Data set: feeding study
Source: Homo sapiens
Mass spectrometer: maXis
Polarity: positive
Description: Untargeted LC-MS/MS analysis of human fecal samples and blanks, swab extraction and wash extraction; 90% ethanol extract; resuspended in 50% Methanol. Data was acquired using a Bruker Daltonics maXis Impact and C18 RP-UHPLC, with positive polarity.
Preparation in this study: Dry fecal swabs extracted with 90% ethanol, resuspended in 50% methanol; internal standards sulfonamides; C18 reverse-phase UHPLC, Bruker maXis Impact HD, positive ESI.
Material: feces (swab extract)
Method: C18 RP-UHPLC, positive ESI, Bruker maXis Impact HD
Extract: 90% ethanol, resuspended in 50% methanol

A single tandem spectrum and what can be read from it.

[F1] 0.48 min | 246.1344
strong (>30%): 131.059 200.128 [C10H18NO3+ (loss of CH2O2)]
medium (5-30%): 84.044 [C4H6NO+ (loss of C7H14O4)] 84.082 [C5H10N+ (loss of C6H10O5)] 87.031 140.106 [C8H14NO+ (loss of C3H6O4)] 158.093 182.118 [C10H16NO2+ (loss of CH2O2 + H2O)] 186.112 [C9H16NO3+ (loss of C2H4O2)] 228.123 [C11H18NO4+ (loss of H2O)]

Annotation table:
F1 (246.1344): Best ion formula, uncertain: C11H20NO5+. Likely class: Carboxylic acids and derivatives. Estimated probability 0.89.
